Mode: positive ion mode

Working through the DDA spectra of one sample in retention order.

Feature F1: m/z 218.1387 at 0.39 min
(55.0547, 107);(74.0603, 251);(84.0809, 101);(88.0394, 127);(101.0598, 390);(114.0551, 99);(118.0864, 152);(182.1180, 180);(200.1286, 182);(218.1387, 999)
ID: Composition C10H20NO4+; not identified further. (p = 1.00).
Peak assignments: 55.0547 C4H7+; 74.0603 C3H8NO+; 84.0809 C5H10N+; 88.0394 C3H6NO2+; 101.0598 C5H9O2+; 114.0551 C5H8NO2+; 118.0864 C5H12NO2+; 182.1180 C10H16NO2+ (2 H2O lost); 200.1286 C10H18NO3+ (H2O lost); 218.1387 C10H20NO4+ precursor

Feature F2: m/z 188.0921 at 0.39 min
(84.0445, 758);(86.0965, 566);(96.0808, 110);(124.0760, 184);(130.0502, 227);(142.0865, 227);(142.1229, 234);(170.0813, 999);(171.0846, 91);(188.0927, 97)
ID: Composition C8H14NO4+; not identified further. Likely class: Carboxylic acids and derivatives. (p = 0.98).
Peak assignments: 84.0445 C4H6NO+; 86.0965 C5H12N+; 96.0808 C6H10N+ (C2H4O4 lost); 124.0760 C7H10NO+ (CH2O2 + H2O lost); 130.0502 C5H8NO3+ (C3H6O lost); 142.0865 C7H12NO2+ (CH2O2 lost); 170.0813 C8H12NO3+ (H2O lost); 188.0927 C8H14NO4+ precursor

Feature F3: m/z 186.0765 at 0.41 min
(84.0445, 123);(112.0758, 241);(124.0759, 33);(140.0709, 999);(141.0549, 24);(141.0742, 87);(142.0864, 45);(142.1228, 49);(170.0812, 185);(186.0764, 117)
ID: Composition C8H12NO4+; not identified further. (p = 1.00).
Peak assignments: 84.0445 C4H6NO+; 112.0758 C6H10NO+ (C2H2O3 lost); 140.0709 C7H10NO2+ (CH2O2 lost); 142.0864 C7H12NO2+ (CO2 lost); 186.0764 C8H12NO4+ precursor
Chance of each structure for C8H11NO4 [M+H]+: 1-(2-oxopropanoyl)pyrrolidine-2-carboxylic acid, CC(=O)C(=O)N1CCCC1C(=O)O, p=0.23; other, p=0.77

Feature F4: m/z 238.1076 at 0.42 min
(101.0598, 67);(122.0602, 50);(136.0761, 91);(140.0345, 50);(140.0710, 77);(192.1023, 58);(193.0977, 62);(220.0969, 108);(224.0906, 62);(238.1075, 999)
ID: Composition C12H16NO4+; not identified further. Likely class: Carboxylic acids and derivatives. (p = 1.00).
Peak assignments: 101.0598 C5H9O2+; 122.0602 C7H8NO+; 136.0761 C8H10NO+; 140.0345 C6H6NO3+ (C6H10O lost); 140.0710 C7H10NO2+ (C5H6O2 lost); 192.1023 C11H14NO2+ (CH2O2 lost); 220.0969 C12H14NO3+ (H2O lost); 238.1075 C12H16NO4+ precursor

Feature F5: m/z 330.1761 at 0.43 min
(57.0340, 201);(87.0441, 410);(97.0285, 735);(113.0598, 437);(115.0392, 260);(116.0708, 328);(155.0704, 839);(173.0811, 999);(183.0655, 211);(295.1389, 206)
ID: Composition C12H28NO9+; not identified further. (p = 0.94).
Peak assignments: 57.0340 C3H5O+; 87.0441 C4H7O2+; 97.0285 C5H5O2+; 113.0598 C6H9O2+; 115.0392 C5H7O3+; 155.0704 C8H11O3+; 173.0811 C8H13O4+; 183.0655 C9H11O4+; 295.1389 C12H23O8+ (H2O + NH3 lost)

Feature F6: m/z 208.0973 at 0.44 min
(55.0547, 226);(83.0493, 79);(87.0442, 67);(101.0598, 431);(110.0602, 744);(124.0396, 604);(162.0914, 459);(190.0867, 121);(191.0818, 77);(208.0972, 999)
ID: Composition C11H14NO3+; not identified further. (p = 0.98).
Peak assignments: 55.0547 C4H7+; 83.0493 C5H7O+; 87.0442 C4H7O2+; 101.0598 C5H9O2+; 110.0602 C6H8NO+ (C5H6O2 lost); 124.0396 C6H6NO2+ (C5H8O lost); 162.0914 C10H12NO+ (CH2O2 lost); 190.0867 C11H12NO2+ (H2O lost); 208.0972 C11H14NO3+ precursor

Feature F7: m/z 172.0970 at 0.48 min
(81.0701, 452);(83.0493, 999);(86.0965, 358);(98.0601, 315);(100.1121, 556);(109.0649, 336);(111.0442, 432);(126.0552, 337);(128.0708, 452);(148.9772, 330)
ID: Likely formula C8H13NO3 ([M+H]+, ion C8H14NO3+). (p = 0.73).
Peak assignments: 81.0701 C6H9+ (C2H5NO3 lost); 83.0493 C5H7O+ (C3H7NO2 lost); 86.0965 C5H12N+ (C3H2O3 lost); 98.0601 C5H8NO+ (C3H6O2 lost); 100.1121 C6H14N+ (C2O3 lost); 109.0649 C7H9O+ (CH5NO2 lost); 111.0442 C6H7O2+ (C2H7NO lost); 126.0552 C6H8NO2+ (C2H6O lost); 128.0708 C6H10NO2+ (C2H4O lost)

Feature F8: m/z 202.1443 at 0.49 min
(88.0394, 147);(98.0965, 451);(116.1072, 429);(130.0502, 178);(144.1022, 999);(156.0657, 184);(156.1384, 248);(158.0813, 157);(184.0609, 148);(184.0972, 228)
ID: Likely formula C10H19NO3 ([M+H]+, ion C10H20NO3+). Likely class: Carboxylic acids and derivatives. (p = 0.97).
Peak assignments: 88.0394 C3H6NO2+; 98.0965 C6H12N+; 116.1072 C6H14NO+ (C4H6O2 lost); 130.0502 C5H8NO3+ (C5H12 lost); 144.1022 C7H14NO2+ (C3H6O lost); 156.1384 C9H18NO+ (CH2O2 lost); 158.0813 C7H12NO3+ (C3H8 lost)
Chance of each structure for C10H19NO3 [M+H]+: CCC(C)C(NCCC(C)=O)C(=O)O (in silico), p=0.05; CC(=O)CC(C)NC(C(=O)O)C(C)C, p=0.05; CC(=O)CCNC(CC(C)C)C(=O)O (in silico), p=0.04; other, p=0.86

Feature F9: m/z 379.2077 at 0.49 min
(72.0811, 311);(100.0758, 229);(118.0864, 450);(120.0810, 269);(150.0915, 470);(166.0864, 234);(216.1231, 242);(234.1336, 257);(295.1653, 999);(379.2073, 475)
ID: Likely formula C16H30N2O8 ([M+H]+, ion C16H31N2O8+). (p = 0.98).
Peak assignments: 72.0811 C4H10N+; 100.0758 C5H10NO+; 118.0864 C5H12NO2+; 120.0810 C8H10N+; 150.0915 C9H12NO+; 166.0864 C9H12NO2+; 216.1231 C10H18NO4+; 234.1336 C10H20NO5+; 295.1653 C15H23N2O4+ (CH8O4 lost); 379.2073 C16H31N2O8+ precursor
Chance of each structure for C16H30N2O8 [M+H]+: CC(C)C(NC(=O)C(NCC(=O)C(O)C(O)C(O)CO)C(C)C)C(=O)O (in silico), p=0.14; other, p=0.86

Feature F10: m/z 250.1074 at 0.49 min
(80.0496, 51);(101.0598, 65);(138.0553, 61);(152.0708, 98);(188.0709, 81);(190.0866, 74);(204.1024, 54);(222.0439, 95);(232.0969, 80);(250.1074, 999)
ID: Composition C13H16NO4+; not identified further. (p = 0.95).
Peak assignments: 80.0496 C5H6N+; 101.0598 C5H9O2+; 138.0553 C7H8NO2+; 152.0708 C8H10NO2+ (C5H6O2 lost); 188.0709 C11H10NO2+ (C2H6O2 lost); 190.0866 C11H12NO2+ (C2H4O2 lost); 204.1024 C12H14NO2+ (CH2O2 lost); 232.0969 C13H14NO3+ (H2O lost); 250.1074 C13H16NO4+ precursor

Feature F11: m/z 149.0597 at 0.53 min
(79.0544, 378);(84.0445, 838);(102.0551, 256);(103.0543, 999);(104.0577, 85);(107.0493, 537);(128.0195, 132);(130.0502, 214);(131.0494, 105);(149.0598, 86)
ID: Likely formula C9H8O2 ([M+H]+, ion C9H9O2+). (p = 0.99).
Peak assignments: 79.0544 C6H7+ (C3H2O2 lost); 103.0543 C8H7+ (CH2O2 lost); 107.0493 C7H7O+ (C2H2O lost); 131.0494 C9H7O+ (H2O lost); 149.0598 C9H9O2+ precursor

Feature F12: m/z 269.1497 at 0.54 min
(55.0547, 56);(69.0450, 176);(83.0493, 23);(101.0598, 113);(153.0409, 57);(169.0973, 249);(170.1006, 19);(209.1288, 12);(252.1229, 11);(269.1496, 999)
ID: Ion formula probably C13H21N2O4+. (p = 0.69).
Peak assignments: 55.0547 C4H7+; 69.0450 C3H5N2+; 83.0493 C5H7O+; 101.0598 C5H9O2+; 169.0973 C8H13N2O2+; 209.1288 C11H17N2O2+ (C2H4O2 lost); 252.1229 C13H18NO4+ (NH3 lost); 269.1496 C13H21N2O4+ precursor
Chance of each structure for C13H21N2O4 [M]+: O=C(O)CCCCn1cc[n+](CCCCC(=O)O)c1 (in silico), p=0.17; other, p=0.83

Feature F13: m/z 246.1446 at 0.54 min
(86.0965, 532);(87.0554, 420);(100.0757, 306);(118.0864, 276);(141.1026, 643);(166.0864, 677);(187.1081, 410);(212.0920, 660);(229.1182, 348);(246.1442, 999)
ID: Likely formula C10H19N3O4 ([M+H]+, ion C10H20N3O4+). Likely class: Carboxylic acids and derivatives. (p = 0.94).
Peak assignments: 86.0965 C5H12N+; 87.0554 C3H7N2O+; 100.0757 C5H10NO+; 118.0864 C5H12NO2+; 141.1026 C7H13N2O+; 166.0864 C9H12NO2+ (CH8N2O2 lost); 187.1081 C8H15N2O3+ (C2H5NO lost); 229.1182 C10H17N2O4+ (NH3 lost); 246.1442 C10H20N3O4+ precursor
Chance of each structure for C10H19N3O4 [M+H]+: Asparaginyl-Isoleucine, CCC(C)C(NC(=O)C(N)CC(N)=O)C(=O)O, p=0.18; Asn-Leu, CC(C)CC(NC(=O)C(N)CC(N)=O)C(=O)O, p=0.04; other, p=0.78

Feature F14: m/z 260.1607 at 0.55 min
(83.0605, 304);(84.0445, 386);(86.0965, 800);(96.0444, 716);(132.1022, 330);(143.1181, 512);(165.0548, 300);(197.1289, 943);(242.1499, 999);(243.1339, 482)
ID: Likely formula C11H21N3O4 ([M+H]+, ion C11H22N3O4+). Likely class: Carboxylic acids and derivatives. (p = 0.95).
Peak assignments: 83.0605 C4H7N2+; 84.0445 C4H6NO+; 86.0965 C5H12N+; 96.0444 C5H6NO+; 132.1022 C6H14NO2+; 143.1181 C7H15N2O+; 197.1289 C10H17N2O2+ (CH5NO2 lost); 242.1499 C11H20N3O3+ (H2O lost); 243.1339 C11H19N2O4+ (NH3 lost)
Chance of each structure for C11H21N3O4 [M+H]+: Gln-Ile, CCC(C)C(NC(=O)C(N)CCC(N)=O)C(=O)O, p=0.10; Gln-Leu, CC(C)CC(NC(=O)C(N)CCC(N)=O)C(=O)O, p=0.06; other, p=0.84

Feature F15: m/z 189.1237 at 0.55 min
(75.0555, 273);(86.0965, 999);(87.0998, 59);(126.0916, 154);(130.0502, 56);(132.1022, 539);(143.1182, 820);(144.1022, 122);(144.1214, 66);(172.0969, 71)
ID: Likely formula C8H16N2O3 ([M+H]+, ion C8H17N2O3+). Likely class: Carboxylic acids and derivatives. (p = 0.94).
Peak assignments: 75.0555 C2H7N2O+; 86.0965 C5H12N+; 126.0916 C7H12NO+ (CH5NO2 lost); 130.0502 C5H8NO3+ (C3H9N lost); 132.1022 C6H14NO2+ (C2H3NO lost); 143.1182 C7H15N2O+ (CH2O2 lost); 144.1022 C7H14NO2+ (CH3NO lost); 172.0969 C8H14NO3+ (NH3 lost)
Chance of each structure for C8H16N2O3 [M+H]+: Gly-Ile, CCC(C)C(NC(=O)CN)C(=O)O, p=0.15; Gly-Leu, CC(C)CC(NC(=O)CN)C(=O)O, p=0.12; other, p=0.73

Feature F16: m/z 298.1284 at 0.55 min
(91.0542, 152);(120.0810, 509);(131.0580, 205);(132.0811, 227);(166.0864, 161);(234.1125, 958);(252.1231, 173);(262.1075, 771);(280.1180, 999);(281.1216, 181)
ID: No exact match. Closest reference: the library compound, O=CC(NC(Cc1ccccc1)C(=O)O)C(O)C(O)C(O)CO ([M+H]+ 328.1391), shifted by -30.0106 (-CH2O). Formula C14H19NO6, [M+H]+. The formula is firmer than the structure.
Peak assignments: 91.0542 C7H7+; 120.0810 C8H10N+; 132.0811 C9H10N+; 166.0864 C9H12NO2+; 234.1125 C13H16NO3+ (CH2O2 + H2O lost); 252.1231 C13H18NO4+ (CH2O2 lost); 262.1075 C14H16NO4+ (2 H2O lost); 280.1180 C14H18NO5+ (H2O lost)

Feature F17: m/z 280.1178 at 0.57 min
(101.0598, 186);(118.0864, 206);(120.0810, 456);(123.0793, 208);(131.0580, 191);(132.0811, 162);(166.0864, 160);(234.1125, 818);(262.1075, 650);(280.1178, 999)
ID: Composition C14H18NO5+; not identified further. Likely class: Carboxylic acids and derivatives. (p = 0.99).
Peak assignments: 101.0598 C5H9O2+; 118.0864 C5H12NO2+; 120.0810 C8H10N+; 132.0811 C9H10N+; 166.0864 C9H12NO2+; 234.1125 C13H16NO3+ (CH2O2 lost); 262.1075 C14H16NO4+ (H2O lost); 280.1178 C14H18NO5+ precursor

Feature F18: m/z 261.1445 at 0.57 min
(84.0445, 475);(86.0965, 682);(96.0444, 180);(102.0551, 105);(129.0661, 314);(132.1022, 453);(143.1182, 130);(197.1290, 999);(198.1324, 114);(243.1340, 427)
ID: Likely formula C11H20N2O5 ([M+H]+, ion C11H21N2O5+). Likely class: Carboxylic acids and derivatives. (p = 0.97).
Peak assignments: 84.0445 C4H6NO+; 86.0965 C5H12N+; 96.0444 C5H6NO+; 102.0551 C4H8NO2+; 129.0661 C5H9N2O2+; 132.1022 C6H14NO2+; 143.1182 C7H15N2O+; 197.1290 C10H17N2O2+ (CH2O2 + H2O lost); 243.1340 C11H19N2O4+ (H2O lost)
Chance of each structure for C11H20N2O5 [M+H]+: glutamylisoleucine, CCC(C)C(NC(=O)C(N)CCC(=O)O)C(=O)O, p=0.43; Glu-Leu, CC(C)CC(NC(=O)C(N)CCC(=O)O)C(=O)O, p=0.03; gamma-Glu-Ile, CCC(C)C(NC(=O)CCC(N)C(=O)O)C(=O)O, p=0.03; other, p=0.51

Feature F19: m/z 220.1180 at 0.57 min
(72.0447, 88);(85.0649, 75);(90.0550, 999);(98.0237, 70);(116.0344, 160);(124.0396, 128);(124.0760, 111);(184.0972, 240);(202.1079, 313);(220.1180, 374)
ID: pantothenic acid, C9H17NO5, [M+H]+, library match (level 2). SMILES CC(C)(CO)C(O)C(=O)NCCC(=O)O No standard was run, so an isomer is possible. Belongs to Organooxygen compounds.
Peak assignments: 72.0447 C3H6NO+; 85.0649 C5H9O+; 90.0550 C3H8NO2+; 98.0237 C4H4NO2+; 116.0344 C4H6NO3+ (piece *C(=O)NCCC(=O)O); 124.0760 C7H10NO+ (C2H8O4 lost); 184.0972 C9H14NO3+ (2 H2O lost); 202.1079 C9H16NO4+ (H2O lost); 220.1180 C9H18NO5+ precursor

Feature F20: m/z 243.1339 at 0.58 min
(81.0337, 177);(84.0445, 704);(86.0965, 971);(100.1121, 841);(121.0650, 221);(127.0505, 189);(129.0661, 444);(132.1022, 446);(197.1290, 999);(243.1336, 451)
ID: Composition C11H19N2O4+; not identified further. Likely class: Carboxylic acids and derivatives. (p = 1.00).
Peak assignments: 81.0337 C5H5O+; 84.0445 C4H6NO+; 86.0965 C5H12N+; 100.1121 C6H14N+; 121.0650 C8H9O+; 127.0505 C5H7N2O2+; 129.0661 C5H9N2O2+; 132.1022 C6H14NO2+; 197.1290 C10H17N2O2+ (CH2O2 lost); 243.1336 C11H19N2O4+ precursor

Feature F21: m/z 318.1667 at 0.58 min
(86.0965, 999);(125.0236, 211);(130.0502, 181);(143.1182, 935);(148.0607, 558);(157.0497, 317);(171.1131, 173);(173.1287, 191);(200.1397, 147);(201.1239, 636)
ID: Likely formula C13H23N3O6 ([M+H]+, ion C13H24N3O6+). (p = 0.94).
Peak assignments: 86.0965 C5H12N+; 125.0236 C6H5O3+; 130.0502 C5H8NO3+; 143.1182 C7H15N2O+; 148.0607 C5H10NO4+; 157.0497 C7H9O4+; 171.1131 C8H15N2O2+; 173.1287 C8H17N2O2+; 200.1397 C9H18N3O2+; 201.1239 C9H17N2O3+

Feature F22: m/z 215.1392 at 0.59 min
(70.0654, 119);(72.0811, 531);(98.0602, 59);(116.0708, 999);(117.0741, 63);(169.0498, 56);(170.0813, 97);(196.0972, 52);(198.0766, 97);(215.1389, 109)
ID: Formula C10H18N2O3, ion [M+H]+. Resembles Valylproline (CC(C)C(N)C(=O)N1CCCC1C(=O)O) but not peak for peak; possibly an isomer. Belongs to Carboxylic acids and derivatives.
Peak assignments: 70.0654 C4H8N+; 72.0811 C4H10N+; 116.0708 C5H10NO2+ (C5H9NO lost); 170.0813 C8H12NO3+ (C2H7N lost); 215.1389 C10H19N2O3+ precursor

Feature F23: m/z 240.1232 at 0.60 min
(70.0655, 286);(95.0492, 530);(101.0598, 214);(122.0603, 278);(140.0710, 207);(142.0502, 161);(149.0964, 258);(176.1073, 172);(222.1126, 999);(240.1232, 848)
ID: Likely formula C12H17NO4 ([M+H]+, ion C12H18NO4+). (p = 0.92).
Peak assignments: 70.0655 C4H8N+; 95.0492 C6H7O+; 101.0598 C5H9O2+; 122.0603 C7H8NO+; 140.0710 C7H10NO2+; 142.0502 C6H8NO3+ (C6H10O lost); 149.0964 C10H13O+ (C2H5NO3 lost); 176.1073 C11H14NO+ (CH2O2 + H2O lost); 222.1126 C12H16NO3+ (H2O lost); 240.1232 C12H18NO4+ precursor

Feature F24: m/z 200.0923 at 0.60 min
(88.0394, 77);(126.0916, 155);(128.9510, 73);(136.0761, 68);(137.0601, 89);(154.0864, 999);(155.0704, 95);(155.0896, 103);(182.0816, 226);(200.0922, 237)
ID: Ion formula probably C9H14NO4+. (p = 0.89).
Peak assignments: 88.0394 C3H6NO2+; 126.0916 C7H12NO+ (C2H2O3 lost); 136.0761 C8H10NO+ (CH2O2 + H2O lost); 137.0601 C8H9O2+ (CH5NO2 lost); 154.0864 C8H12NO2+ (CH2O2 lost); 155.0704 C8H11O3+ (CH3NO lost); 182.0816 C9H12NO3+ (H2O lost); 200.0922 C9H14NO4+ precursor

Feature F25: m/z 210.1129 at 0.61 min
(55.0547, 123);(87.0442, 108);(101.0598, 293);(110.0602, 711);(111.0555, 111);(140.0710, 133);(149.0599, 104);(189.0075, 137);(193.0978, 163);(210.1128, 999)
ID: Composition C11H16NO3+; not identified further. (p = 0.97).
Peak assignments: 55.0547 C4H7+; 87.0442 C4H7O2+; 101.0598 C5H9O2+; 110.0602 C6H8NO+; 140.0710 C7H10NO2+ (C4H6O lost); 149.0599 C9H9O2+ (C2H7NO lost); 210.1128 C11H16NO3+ precursor

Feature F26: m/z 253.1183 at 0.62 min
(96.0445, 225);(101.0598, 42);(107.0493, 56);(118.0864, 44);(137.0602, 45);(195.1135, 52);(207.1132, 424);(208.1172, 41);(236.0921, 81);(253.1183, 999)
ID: Composition C12H17N2O4+; not identified further. (p = 1.00).
Peak assignments: 96.0445 C5H6NO+; 101.0598 C5H9O2+; 107.0493 C7H7O+; 118.0864 C5H12NO2+; 137.0602 C8H9O2+; 195.1135 C10H15N2O2+ (C2H2O2 lost); 207.1132 C11H15N2O2+ (CH2O2 lost); 236.0921 C12H14NO4+ (NH3 lost); 253.1183 C12H17N2O4+ precursor

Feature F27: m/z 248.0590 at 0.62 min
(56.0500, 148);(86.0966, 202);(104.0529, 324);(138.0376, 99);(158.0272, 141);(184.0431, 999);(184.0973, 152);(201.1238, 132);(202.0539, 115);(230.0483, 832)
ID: Likely formula C9H13NO5S ([M+H]+, ion C9H14NO5S+). Likely class: Carboxylic acids and derivatives. (p = 0.90).
Peak assignments: 56.0500 C3H6N+; 86.0966 C5H12N+; 104.0529 C4H10NS+; 138.0376 C7H8NS+; 158.0272 C6H8NO2S+ (C3H6O3 lost); 184.0431 C8H10NO2S+ (CH2O2 + H2O lost); 184.0973 C9H14NO3+ (O2S lost); 202.0539 C8H12NO3S+ (CH2O2 lost); 230.0483 C9H12NO4S+ (H2O lost)
Chance of each structure for C9H13NO5S [M+H]+: CSCCC(NC(=O)C=CC(=O)O)C(=O)O, p=0.33; C=C(C(=O)O)C(=O)NC(CCSC)C(=O)O (in silico), p=0.04; other, p=0.63

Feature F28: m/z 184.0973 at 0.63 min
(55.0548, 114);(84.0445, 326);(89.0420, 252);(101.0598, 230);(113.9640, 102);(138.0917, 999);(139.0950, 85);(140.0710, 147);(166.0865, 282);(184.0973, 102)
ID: Composition C9H14NO3+; not identified further. (p = 0.98).
Peak assignments: 55.0548 C4H7+; 84.0445 C4H6NO+; 101.0598 C5H9O2+ (C4H5NO lost); 138.0917 C8H12NO+ (CH2O2 lost); 140.0710 C7H10NO2+ (C2H4O lost); 166.0865 C9H12NO2+ (H2O lost); 184.0973 C9H14NO3+ precursor

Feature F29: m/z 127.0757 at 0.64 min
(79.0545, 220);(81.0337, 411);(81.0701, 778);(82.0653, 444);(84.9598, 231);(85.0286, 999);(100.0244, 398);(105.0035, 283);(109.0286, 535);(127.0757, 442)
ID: Composition C7H11O2+; not identified further. (p = 1.00).
Peak assignments: 79.0545 C6H7+ (CH4O2 lost); 81.0337 C5H5O+ (C2H6O lost); 81.0701 C6H9+ (CH2O2 lost); 85.0286 C4H5O2+ (C3H6 lost); 127.0757 C7H11O2+ precursor

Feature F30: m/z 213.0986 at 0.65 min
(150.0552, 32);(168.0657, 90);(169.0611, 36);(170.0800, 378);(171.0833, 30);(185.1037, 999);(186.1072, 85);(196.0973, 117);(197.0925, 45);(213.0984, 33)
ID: Likely formula C8H12N4O3 ([M+H]+, ion C8H13N4O3+). (p = 0.93).
Peak assignments: 170.0800 C6H10N4O2+•; 185.1037 C7H13N4O2+ (CO lost); 213.0984 C8H13N4O3+ precursor
Chance of each structure for C8H12N4O3 [M+H]+: CN(C=O)c1c(N)n(C)c(=O)n(C)c1=O, p=0.48; other, p=0.52

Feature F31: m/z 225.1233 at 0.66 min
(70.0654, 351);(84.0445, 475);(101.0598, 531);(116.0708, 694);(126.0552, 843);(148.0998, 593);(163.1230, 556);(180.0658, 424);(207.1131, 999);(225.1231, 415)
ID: Likely formula C11H16N2O3 ([M+H]+, ion C11H17N2O3+). (p = 0.83).
Peak assignments: 70.0654 C4H8N+; 84.0445 C4H6NO+; 101.0598 C5H9O2+; 116.0708 C5H10NO2+; 126.0552 C6H8NO2+ (C5H9NO lost); 148.0998 C9H12N2+•; 163.1230 C10H15N2+ (CH2O3 lost); 180.0658 C9H10NO3+ (C2H7N lost); 207.1131 C11H15N2O2+ (H2O lost); 225.1231 C11H17N2O3+ precursor

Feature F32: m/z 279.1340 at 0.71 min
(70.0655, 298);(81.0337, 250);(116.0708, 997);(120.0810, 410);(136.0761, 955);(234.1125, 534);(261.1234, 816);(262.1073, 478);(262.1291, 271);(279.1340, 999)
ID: Likely formula C14H18N2O4 ([M+H]+, ion C14H19N2O4+). Likely class: Carboxylic acids and derivatives. (p = 0.94).
Peak assignments: 70.0655 C4H8N+; 81.0337 C5H5O+; 116.0708 C5H10NO2+; 120.0810 C8H10N+; 136.0761 C8H10NO+; 234.1125 C13H16NO3+ (CH3NO lost); 261.1234 C14H17N2O3+ (H2O lost); 262.1073 C14H16NO4+ (NH3 lost); 279.1340 C14H19N2O4+ precursor
Chance of each structure for C14H18N2O4 [M+H]+: tyrosyl-proline, NC(Cc1ccc(O)cc1)C(=O)N1CCCC1C(=O)O, p=0.30; other, p=0.70

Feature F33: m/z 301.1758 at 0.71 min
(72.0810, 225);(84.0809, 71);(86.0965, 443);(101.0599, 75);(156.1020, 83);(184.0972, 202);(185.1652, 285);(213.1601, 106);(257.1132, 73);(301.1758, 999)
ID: Composition C14H25N2O5+; not identified further. (p = 0.93).
Peak assignments: 72.0810 C4H10N+; 84.0809 C5H10N+; 86.0965 C5H12N+; 101.0599 C5H9O2+; 156.1020 C8H14NO2+; 184.0972 C9H14NO3+; 185.1652 C10H21N2O+; 213.1601 C11H21N2O2+ (C3H4O3 lost); 257.1132 C11H17N2O5+ (C3H8 lost); 301.1758 C14H25N2O5+ precursor

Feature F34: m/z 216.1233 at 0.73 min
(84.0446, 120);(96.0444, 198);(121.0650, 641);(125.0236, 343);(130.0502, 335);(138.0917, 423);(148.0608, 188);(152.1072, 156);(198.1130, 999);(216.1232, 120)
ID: Composition C10H18NO4+; not identified further. (p = 1.00).
Peak assignments: 84.0446 C4H6NO+; 96.0444 C5H6NO+; 121.0650 C8H9O+ (C2H9NO3 lost); 130.0502 C5H8NO3+ (C5H10O lost); 138.0917 C8H12NO+ (C2H6O3 lost); 148.0608 C5H10NO4+ (C5H8 lost); 152.1072 C9H14NO+ (CH2O2 + H2O lost); 198.1130 C10H16NO3+ (H2O lost); 216.1232 C10H18NO4+ precursor

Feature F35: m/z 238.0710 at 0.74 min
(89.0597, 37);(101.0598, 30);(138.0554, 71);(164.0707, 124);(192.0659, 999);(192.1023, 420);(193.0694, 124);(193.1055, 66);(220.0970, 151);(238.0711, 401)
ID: Likely formula C11H11NO5 ([M+H]+, ion C11H12NO5+). (p = 0.93).
Peak assignments: 138.0554 C7H8NO2+; 164.0707 C9H10NO2+ (C2H2O3 lost); 192.0659 C10H10NO3+ (CH2O2 lost); 238.0711 C11H12NO5+ precursor

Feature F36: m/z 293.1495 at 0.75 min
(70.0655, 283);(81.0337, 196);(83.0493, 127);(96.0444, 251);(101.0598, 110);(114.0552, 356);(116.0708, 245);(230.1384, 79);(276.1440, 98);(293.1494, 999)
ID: Ion formula probably C15H21N2O4+. (p = 0.63).
Peak assignments: 70.0655 C4H8N+; 81.0337 C5H5O+; 83.0493 C5H7O+; 96.0444 C5H6NO+; 101.0598 C5H9O2+; 114.0552 C5H8NO2+; 116.0708 C5H10NO2+; 293.1494 C15H21N2O4+ precursor

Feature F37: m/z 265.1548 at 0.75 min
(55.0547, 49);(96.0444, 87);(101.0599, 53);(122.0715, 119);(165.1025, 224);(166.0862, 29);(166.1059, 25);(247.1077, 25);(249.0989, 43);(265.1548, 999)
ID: Composition C14H21N2O3+; not identified further. (p = 0.99).
Peak assignments: 55.0547 C4H7+; 96.0444 C5H6NO+; 101.0599 C5H9O2+; 165.1025 C9H13N2O+; 166.0862 C9H12NO2+ (C5H9NO lost); 265.1548 C14H21N2O3+ precursor

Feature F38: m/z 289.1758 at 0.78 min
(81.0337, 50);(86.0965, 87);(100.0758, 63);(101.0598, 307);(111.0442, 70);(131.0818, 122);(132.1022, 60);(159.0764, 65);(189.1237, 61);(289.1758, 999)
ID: Composition C13H25N2O5+; not identified further. Likely class: Carboxylic acids and derivatives. (p = 0.93).
Peak assignments: 81.0337 C5H5O+; 86.0965 C5H12N+; 100.0758 C5H10NO+; 101.0598 C5H9O2+; 111.0442 C6H7O2+; 131.0818 C5H11N2O2+; 132.1022 C6H14NO2+; 159.0764 C6H11N2O3+; 189.1237 C8H17N2O3+; 289.1758 C13H25N2O5+ precursor
